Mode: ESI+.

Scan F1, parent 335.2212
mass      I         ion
81.0700   264       C6H9+
93.0698   330       C7H9+
95.0855   384       C7H11+
105.0699  213       C8H9+
107.0855  257       C8H11+
109.1012  302       C8H13+
119.0857  193       C9H11+
121.1013  278       C9H13+
131.0857  181       C10H11+
133.1014  265       C10H13+
135.1169  258       C10H15+
137.0962  146       C9H13O+
145.1012  217       C11H13+
147.1170  369       C11H15+
149.1325  240       C11H17+
159.1169  254       C12H15+
171.1169  144       C13H15+
189.1276  142       C13H17O+
193.1223  189       C12H17O2+
207.1414  165
213.1641  189       C16H21+
239.1064  442
240.1097  431
253.1947  356       C19H25+ (CH6O4 lost)
271.1745  143
271.2048  763       C19H27O+ (CH2O2 + H2O lost)
272.2133  149       C19H28O+•
282.1199  162
287.1997  135       C19H27O2+ (CH4O2 lost)
289.1844  149
289.2151  999       C19H29O2+ (CH2O2 lost)
290.2183  224
299.1282  181
299.2042  249
300.1300  213
317.2159  267
-> C20H31O4+; most likely C20H30O4 as [M+H]+. No structure assigned. (p = 0.93). RT 3.4 min.
Candidates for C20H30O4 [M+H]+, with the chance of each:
17% Agathic acid, C=C1CCC2C(C)(C(=O)O)CCCC2(C)C1CCC(C)=CC(=O)O
11% C=CC1(C)CC(O)C2(CCC3C(C)(C(=O)O)CCCC3(C)C2=O)C1
7% CC1(C(=O)O)CCCC2(C)C3CCC4CC3(CCC12)CC4C(=O)O
65% not listed

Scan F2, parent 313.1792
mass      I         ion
81.0700   79        C6H9+
93.0699   49        C7H9+
95.0856   83        C7H11+
105.0699  48        C8H9+
107.0855  75        C8H11+
109.1024  65
119.0857  61        C9H11+
121.1013  43        C9H13+
131.0856  75        C10H11+
133.1014  60        C10H13+
145.0648  46        C10H9O+
145.1012  193       C11H13+
147.0804  96        C10H11O+
147.1166  52        C11H15+
157.1012  52        C12H13+
159.1168  78        C12H15+
161.0960  40        C11H13O+
171.0804  49        C12H11O+
171.1168  51        C13H15+
173.0962  48        C12H13O+
183.1196  48
185.1353  50
187.1117  68        C13H15O+
209.1327  96        C16H17+
211.1118  77        C15H15O+
249.1634  123       C19H21+ (CH2O2 + H2O lost)
251.1798  82        C19H23+ (CH2O3 lost)
252.1511  40        C18H20O+•
267.1738  253       C19H23O+ (CH2O2 lost)
268.1822  52        C19H24O+•
269.1893  123       C19H25O+ (CO2 lost)
295.1730  55
297.1887  38
297.2256  43
298.1552  84        C19H22O3+•
313.1790  999       precursor
-> Ion formula C20H25O3+; adduct and structure open. (p = 1.00). RT 3.7 min.

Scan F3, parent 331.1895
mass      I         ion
69.0701   277       C5H9+
81.0700   446       C6H9+
83.0856   314       C6H11+
93.0698   236       C7H9+
95.0855   571       C7H11+
105.0699  221       C8H9+
107.0855  540       C8H11+
109.1012  616       C8H13+
119.0856  253       C9H11+
121.1013  340       C9H13+
123.1169  488       C9H15+
126.0221  220
131.0856  178       C10H11+
133.1013  320       C10H13+
145.1012  260       C11H13+
147.0805  999       C10H11O+
147.1168  333       C11H15+
159.1168  266       C12H15+
161.0961  314       C11H13O+
161.1323  194       C12H17+
173.0963  229       C12H13O+
187.1119  220       C13H15O+
209.1328  177       C16H17+
211.1118  778       C15H15O+
239.1792  188       C18H23+ (C2H4O4 lost)
241.1948  181       C18H25+ (C2H2O4 lost)
251.1790  331       C19H23+ (CH4O4 lost)
267.1738  935       C19H23O+ (CH2O2 + H2O lost)
268.1772  213
269.1894  571       C19H25O+ (CH2O3 lost)
285.1841  605       C19H25O2+ (CH2O2 lost)
287.1995  288       C19H27O2+ (CO2 lost)
295.1691  322       C20H23O2+ (2 H2O lost)
313.1837  431
315.1950  657
331.1900  723       precursor
-> Ion formula C20H27O4+; adduct and structure open. (p = 1.00). RT 3.3 min.

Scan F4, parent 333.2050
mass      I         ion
81.0700   197       C6H9+
91.0541   188       C7H7+
93.0698   161       C7H9+
95.0854   278       C7H11+
105.0698  145       C8H9+
107.0855  229       C8H11+
109.1024  180
119.0856  134       C9H11+
121.1026  200
133.1012  182       C10H13+
135.1168  117       C10H15+
145.1011  155       C11H13+
147.0807  133       C10H11O+
147.1167  165       C11H15+
159.1167  163       C12H15+
167.0705  116       C9H11O3+
173.1324  134       C13H17+
179.0702  186       C10H11O3+
183.1168  128       C14H15+
185.1325  333       C14H17+
195.1199  133
197.1330  138       C15H17+
209.1357  119
211.1488  122       C16H19+
241.1948  220       C18H25+ (C2H4O4 lost)
251.1788  272       C19H23+ (CH6O4 lost)
253.1948  183       C19H25+ (CH4O4 lost)
269.1892  766       C19H25O+ (CH2O2 + H2O lost)
270.1924  183
271.2048  405       C19H27O+ (CH2O3 lost)
287.1998  341       C19H27O2+ (CH2O2 lost)
289.2202  208
297.1844  163       C20H25O2+ (2 H2O lost)
315.1946  551       C20H27O3+ (H2O lost)
316.1978  154
333.2050  999       precursor
-> C20H29O4+; most likely C20H28O4 as [M+H]+. No structure assigned. (p = 0.92). RT 3.8 min.

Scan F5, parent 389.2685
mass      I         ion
81.0699   142       C6H9+
93.0698   116       C7H9+
95.0854   243       C7H11+
105.0698  102       C8H9+
107.0855  142       C8H11+
109.1012  110       C8H13+
119.0856  156       C9H11+
121.1012  149       C9H13+
131.0857  90        C10H11+
133.1012  133       C10H13+
135.1168  87        C10H15+
145.1012  174       C11H13+
147.1169  126       C11H15+
149.0233  374       C8H5O3+
157.1010  228       C12H13+
159.1167  211       C12H15+
161.1322  82        C12H17+
171.1166  96        C13H15+
173.1324  98        C13H17+
183.1169  77        C14H15+
185.1326  100       C14H17+
197.1325  105       C15H17+
199.1482  82        C15H19+
209.1328  76        C16H17+
211.1482  178       C16H19+
225.1638  93        C17H21+
229.1585  78        C16H21O+
247.1688  96        C16H23O2+
317.2255  110       C24H29+ (H8O4 lost)
335.2361  396       C24H31O+ (3 H2O lost)
336.2395  124
353.2470  999       C24H33O2+ (2 H2O lost)
354.2493  303
371.2577  774       C24H35O3+ (H2O lost)
372.2609  227
389.2686  196       precursor
-> Ion formula C24H37O4+; adduct and structure open. (p = 1.00). RT 3.5 min.

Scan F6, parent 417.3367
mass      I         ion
67.0545   178       C5H7+
69.0701   324       C5H9+
79.0544   163       C6H7+
81.0699   723       C6H9+
85.0648   246       C5H9O+
93.0698   266       C7H9+
95.0855   464       C7H11+
97.1011   180       C7H13+
99.0804   709       C6H11O+
105.0699  214       C8H9+
107.0854  381       C8H11+
109.1012  405       C8H13+
119.0869  250
121.1027  334
123.1182  165
125.0963  419       C8H13O+
126.0236  265
127.1118  226       C8H15O+
131.0857  241       C10H11+
133.1030  317
135.1185  258
145.1011  258       C11H13+
147.1170  235       C11H15+
149.1324  273       C11H17+
159.1167  303       C12H15+
161.1343  170
173.1350  239
189.1148  242
253.1947  274
255.2106  285       C19H27+
271.2054  208       C19H27O+
289.2153  177       C19H29O2+
381.3159  305       C27H41O+ (2 H2O lost)
399.3282  268       C27H43O2+ (H2O lost)
401.3037  162       C26H41O3+ (CH4 lost)
417.3365  999       precursor
-> Ion formula C27H45O3+; adduct and structure open. Class: Steroids and steroid derivatives. (p = 1.00). RT 3.7 min.

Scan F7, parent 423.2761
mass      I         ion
81.0700   195       C6H9+
93.0698   139       C7H9+
95.0854   269       C7H11+
105.0700  112       C8H9+
107.0855  194       C8H11+
119.0856  115       C9H11+
121.1012  125       C9H13+
126.0220  136
133.1013  119       C10H13+
145.1014  194       C11H13+
147.1169  123       C11H15+
157.1012  119       C12H13+
159.1189  119
169.1034  120
183.1194  110
197.1327  161       C15H17+
199.1486  115       C15H19+
209.1328  135       C16H17+
211.1480  301       C16H19+
225.1671  139
229.1586  212       C16H21O+
243.1374  245
253.1585  132
271.1728  116
305.2256  183
323.2361  380       C23H31O+
333.2207  250       C24H29O+ (H10O5 lost)
341.2471  165       C23H33O2+ (CH6O4 lost)
351.2315  999       C24H31O2+ (H8O4 lost)
352.2346  256
353.2464  211
369.2422  893       C24H33O3+ (3 H2O lost)
370.2450  235
387.2529  332       C24H35O4+ (2 H2O lost)
405.2650  424       C24H37O5+ (H2O lost)
406.2662  124
-> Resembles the [M+H]+ spectrum of 3-alpha-7-beta-12-keto (CC(CCC(=O)O)C1CCC2C3C(O)CC4CC(O)CCC4(C)C3CC(=O)C12C, m/z 407.2792); the precursor differs by +O. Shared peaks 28, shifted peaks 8. Ion C24H39O6+, neutral C24H38O6. Suggests an extra oxygen (hydroxylated or oxidized form). The link is tentative. RT 3.5 min.

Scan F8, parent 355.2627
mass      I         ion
81.0699   158       C6H9+
83.0856   48        C6H11+
93.0698   97        C7H9+
95.0854   134       C7H11+
101.0596  54        C5H9O2+
105.0698  141       C8H9+
107.0855  149       C8H11+
109.1011  77        C8H13+
119.0855  118       C9H11+
121.1011  86        C9H13+
131.0855  75        C10H11+
133.1012  126       C10H13+
135.1168  68        C10H15+
145.1012  148       C11H13+
147.1168  110       C11H15+
157.1009  61        C12H13+
159.1166  184       C12H15+
161.1323  87        C12H17+
171.1165  50        C13H15+
173.1323  72        C13H17+
175.1480  42        C13H19+
185.1325  67        C14H17+
187.1481  45        C14H19+
199.1483  86        C15H19+
200.2011  87
202.2166  42
213.1637  187       C16H21+
215.1795  44        C16H23+
227.1790  73        C17H23+
241.1947  69        C18H25+
245.1530  46        C16H21O2+
247.1686  41        C16H23O2+
261.1841  46        C17H25O2+ (C7H10 lost)
319.2419  44        C24H31+ (2 H2O lost)
337.2517  68        C24H33O+ (H2O lost)
355.2627  999       precursor
-> Ion formula C24H35O2+; adduct and structure open. (p = 1.00). RT 3.8 min.

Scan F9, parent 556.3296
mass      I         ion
81.0699   204       C6H9+
93.0698   114       C7H9+
95.0854   300       C7H11+
97.1011   196       C7H13+
107.0855  146       C8H11+
109.1012  219       C8H13+
119.0855  118       C9H11+
121.1011  168       C9H13+
126.0220  999       C2H8NO3S+
133.1011  127       C10H13+
145.1011  175       C11H13+
147.1168  203       C11H15+
157.1010  148       C12H13+
159.1166  324       C12H15+
161.1322  264       C12H17+
173.1324  160       C13H17+
175.1480  142       C13H19+
185.1325  136       C14H17+
187.1481  116       C14H19+
199.1482  148       C15H19+
209.1324  146       C16H17+
211.1481  195       C16H19+
213.1637  130       C16H21+
251.1788  158       C19H23+
253.1944  377       C19H25+
267.2098  198       C20H27+
269.1893  344       C19H25O+
349.2885  232       C26H37+
367.2991  205       C26H39O+
377.2834  489       C27H37O+
378.2869  148
395.2942  361       C27H39O2+
502.2983  411       C29H44NO4S+ (3 H2O lost)
503.3019  150
520.3093  405       C29H46NO5S+ (2 H2O lost)
521.3127  159
-> C29H50NO7S+; most likely C29H49NO7S as [M+H]+. No structure assigned. (p = 0.85). RT 3.8 min.

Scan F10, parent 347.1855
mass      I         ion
81.0699   128       C6H9+
95.0855   144       C7H11+
105.0711  85
107.0854  144       C8H11+
109.1024  182
119.0870  82
121.1011  144       C9H13+
131.0872  78
133.1012  96        C10H13+
135.0805  80        C9H11O+
145.1012  88        C11H13+
147.1168  100       C11H15+
157.1010  98        C12H13+
159.1166  162       C12H15+
167.1089  81
171.1166  287       C13H15+
173.1350  134
183.1167  81        C14H15+
197.1328  94        C15H17+
215.1428  93        C15H19O+
217.1222  189       C14H17O2+
239.1790  169       C18H23+
243.1779  110
255.1739  99        C18H23O+ (C2H4O4 lost)
257.1894  999       C18H25O+ (C2H2O4 lost)
265.1616  78
267.1737  158       C19H23O+ (CH4O4 lost)
275.2001  77        C18H27O2+ (C2O3 lost)
283.1683  265       C19H23O2+ (CH2O2 + H2O lost)
285.1840  409       C19H25O2+ (CH2O3 lost)
301.1790  181       C19H25O3+ (CH2O2 lost)
303.1943  276       C19H27O3+ (CO2 lost)
313.1838  108
329.1738  161       C20H25O4+ (H2O lost)
331.1906  407
347.1847  231       precursor
-> Ion formula C20H27O5+; adduct and structure open. (p = 0.99). RT 3.7 min.

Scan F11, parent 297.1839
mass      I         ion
81.0699   40        C6H9+
95.0491   41        C6H7O+
111.0441  89        C6H7O2+
113.0597  69        C6H9O2+
131.0856  64        C10H11+
133.1014  44        C10H13+
143.0856  64        C11H11+
145.1012  42        C11H13+
147.1169  74        C11H15+
159.1169  45        C12H15+
167.0854  87        C13H11+
169.1011  52        C13H13+
173.1324  182       C13H17+
181.1013  75        C14H13+
187.1481  60        C14H19+
195.1169  46        C15H15+
197.1327  77        C15H17+
209.1325  999       C16H17+ (C4H8O2 lost)
210.1359  222
211.1490  49        C16H19+ (C4H6O2 lost)
237.0907  58
237.1269  71        C17H17O+ (C3H8O lost)
239.1063  81        C16H15O2+ (C4H10 lost)
251.1790  840       C19H23+ (CH2O2 lost)
252.1823  220
253.1948  62        C19H25+ (CO2 lost)
297.1837  526       precursor
-> C20H25O2+; most likely C20H24O2 as [M+H]+. No structure assigned. (p = 0.94). RT 3.6 min.
Candidates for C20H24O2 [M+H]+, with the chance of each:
44% CC(C)c1ccc2c(c1)CCC1C3=C(CCC21C)C(=O)OC3
56% not listed

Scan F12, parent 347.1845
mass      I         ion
81.0699   67        C6H9+
95.0854   70        C7H11+
107.0854  137       C8H11+
109.1012  61        C8H13+
119.0855  53        C9H11+
133.1013  68        C10H13+
145.1012  61        C11H13+
147.0804  54        C10H11O+
159.0802  103       C11H11O+
159.1165  53        C12H15+
161.0594  120       C10H9O2+
161.0959  63        C11H13O+
173.0960  72        C12H13O+
187.1116  84        C13H15O+
201.0911  975       C13H13O2+
202.0944  135
209.1327  99        C16H17+
211.1116  223       C15H15O+
213.0910  88        C14H13O2+
219.1010  57        C13H15O3+
225.1274  55        C16H17O+
227.1064  116       C15H15O2+
249.1633  108       C19H21+ (CH6O5 lost)
257.1894  53        C18H25O+ (C2H2O4 lost)
265.1579  66        C19H21O+ (CH6O4 lost)
267.1736  999       C19H23O+ (CH4O4 lost)
268.1768  126
283.1684  228       C19H23O2+ (CH2O2 + H2O lost)
285.1839  342       C19H25O2+ (CH2O3 lost)
301.1784  79        C19H25O3+ (CH2O2 lost)
303.1938  83        C19H27O3+ (CO2 lost)
313.1788  166
329.1739  603       C20H25O4+ (H2O lost)
330.1769  154
331.1895  353
347.1848  173       precursor
-> Ion formula C20H27O5+; adduct and structure open. (p = 1.00). RT 3.5 min.

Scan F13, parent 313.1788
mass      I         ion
81.0699   52        C6H9+
95.0854   63        C7H11+
107.0854  43        C8H11+
123.0440  165       C7H7O2+
133.0649  63        C9H9O+
147.0804  96        C10H11O+
173.0960  119       C12H13O+
187.1118  95        C13H15O+
197.0961  48        C14H13O+
199.1118  42        C14H15O+
209.1325  119       C16H17+
211.1117  399       C15H15O+
212.1151  71
225.1271  59        C16H17O+ (C4H8O2 lost)
249.1635  94        C19H21+ (CH2O2 + H2O lost)
267.1737  999       C19H23O+ (CH2O2 lost)
268.1770  257
269.1888  61        C19H25O+ (CO2 lost)
313.1789  118       precursor
-> Ion formula C20H25O3+; adduct and structure open. (p = 1.00). RT 3.3 min.

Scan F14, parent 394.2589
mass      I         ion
81.0699   81        C6H9+
95.0865   88        C7H11+
107.0868  60
109.1025  66
119.0857  52        C9H11+
121.1012  41        C9H13+
126.0237  81
145.1031  51
157.1013  41        C12H13+
173.0987  43
187.1147  53
209.1326  133       C16H17+
211.1118  255       C15H15O+
211.1515  61
212.1187  43
249.1632  67        C19H21+
267.1737  999       C19H23O+
268.1772  268
269.1916  63        C19H25O+
271.1247  50
272.1273  60
285.1841  323       C19H25O2+
286.1876  88
313.1790  196       C20H25O3+ (C2H11NO2 lost)
314.1817  51
315.1936  54        C20H27O3+ (C2H9NO2 lost)
331.1897  810       C20H27O4+ (C2H9NO lost)
332.1931  217
333.2065  42        C20H29O4+ (C2H7NO lost)
351.2227  41
376.2495  93        C22H34NO4+ (H2O lost)
394.2607  74        precursor
-> Ion formula C22H36NO5+; adduct and structure open. (p = 0.99). RT 3.5 min.

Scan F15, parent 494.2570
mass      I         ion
81.0699   87        C6H9+
85.0647   52        C5H9O+
93.0699   61        C7H9+
95.0855   88        C7H11+
107.0855  74        C8H11+
109.1012  120       C8H13+
119.0855  96        C9H11+
121.1012  51        C9H13+
126.0220  858       C2H8NO3S+
145.1013  66        C11H13+
147.1170  52        C11H15+
149.0959  58        C10H13O+
155.0855  75        C12H11+
157.1011  61        C12H13+
159.1167  57        C12H15+
169.1009  51        C13H13+
173.0961  79        C12H13O+
183.1173  62        C14H15+
197.1328  94        C15H17+
199.1483  71        C15H19+
208.0636  87        C7H14NO4S+
209.1325  999       C16H17+
210.1360  177
215.1427  53        C15H19O+
223.1477  56        C17H19+
227.1428  128       C16H19O+
315.2108  82        C24H27+
333.2206  296       C24H29O+
334.2242  77
335.2362  80        C24H31O+
351.2313  236       C24H31O2+
352.2340  67
353.2469  69        C24H33O2+
476.2450  174       C26H38NO5S+ (H2O lost)
477.2467  66
478.2580  63
-> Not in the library, but it fragments like a known compound (CC(CCC(=O)NCCS(=O)(=O)O)C1CCC2C3C=CC4CC(=O)CCC4(C)C3CC(O)C12C) offset by -2.0157 = -H2. (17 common, 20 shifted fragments) So [M+H]+ of C26H39NO6S. Probably two fewer hydrogens (one more ring or double bond); the site is not known. Treat the relationship as a lead only. RT 3.7 min.

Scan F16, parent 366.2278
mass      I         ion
173.0960  44        C12H13O+
187.1116  42        C13H15O+
209.1324  91
211.1117  248
212.1151  46
249.1632  74        C19H21+
267.1736  999       C19H23O+ (CH9NO4 lost)
268.1770  229
285.1839  260       C19H25O2+ (CH7NO3 lost)
286.1873  58
313.1786  208       C20H25O3+ (2 H2O + NH3 lost)
314.1817  54
331.1895  430       C20H27O4+ (H2O + NH3 lost)
332.1927  107
-> C20H32NO5+; most likely C20H28O5 as [M+NH4]+. No structure assigned. (p = 0.95). RT 3.3 min.

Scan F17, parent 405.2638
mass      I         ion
81.0699   248
93.0698   192       C7H9+
95.0855   340       C7H11+
105.0700  202       C8H9+
107.0855  238       C8H11+
109.1012  175       C8H13+
119.0856  237       C9H11+
121.1012  210       C9H13+
133.1014  200       C10H13+
145.1012  361       C11H13+
147.1169  201       C11H15+
157.1011  263       C12H13+
159.1166  321       C12H15+
197.1326  202       C15H17+
199.1483  218       C15H19+
209.1327  492       C16H17+
211.1485  234       C16H19+
213.1639  167       C16H21+
223.1484  183
227.1430  311       C16H19O+
245.1532  180       C16H21O2+
307.2404  234       C23H31+ (CH6O5 lost)
315.2100  204
325.2516  288       C23H33O+ (CH4O4 lost)
333.2206  621
334.2240  193
335.2357  222
351.2314  999       C24H31O2+ (3 H2O lost)
352.2353  303
353.2469  788
369.2422  782       C24H33O3+ (2 H2O lost)
370.2439  213
371.2576  526
387.2527  528
388.2636  167
389.2681  401
-> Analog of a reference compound (COC(=O)CCC(C)C1CCC2C3C(O)CC4CC(O)CCC4(C)C3CC(=O)C12C); mass difference -16.0313, -CH4. (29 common, 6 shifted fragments) That gives C24H36O5 ([M+H]+). The scaffold is a hypothesis. RT 3.5 min.

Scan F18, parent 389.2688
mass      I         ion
57.0703   97        C4H9+
71.0857   170       C5H11+
81.0700   157       C6H9+
93.0698   150       C7H9+
95.0855   212       C7H11+
105.0698  119       C8H9+
107.0855  210       C8H11+
109.1013  151       C8H13+
119.0856  169       C9H11+
121.1027  152
126.0220  143
131.0855  112       C10H11+
133.1013  200       C10H13+
135.1170  118       C10H15+
145.1012  177       C11H13+
147.1169  195       C11H15+
149.0233  999       C8H5O3+
157.1010  119       C12H13+
159.1167  182       C12H15+
161.1323  118       C12H17+
167.0337  91        C8H7O4+
167.1065  168       C10H15O2+
173.1327  98        C13H17+
177.1275  110       C12H17O+
179.1066  225       C11H15O2+
187.1511  82
201.1640  100       C15H21+
253.1944  80        C19H25+
255.2098  80        C19H27+
291.1996  80
329.2472  117       C22H33O2+ (C2H4O2 lost)
335.2420  141
353.2469  416       C24H33O2+ (2 H2O lost)
354.2495  130
355.2632  167
371.2583  214       C24H35O3+ (H2O lost)
-> Ion formula C24H37O4+; adduct and structure open. (p = 1.00). RT 3.3 min.

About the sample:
Source: Mus musculus
Mass spectrometer: Q-Exactive
Preparation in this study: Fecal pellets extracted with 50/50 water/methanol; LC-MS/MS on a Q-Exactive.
Cage: 9
Genotype: LDLR knockout
Medium: high-fat diet
Treatment: intermittent hypoxia (IHH)
Extract: 50/50 water/methanol
Material: feces
Latitude and longitude as deposited: 32.84 N, 117.26 W
Time: collection 6
Dose: 4 weeks
Setting: In chamber
Dataset: Mouse Fecal Metabolites
Keywords: Mouse, Fecal, Feces
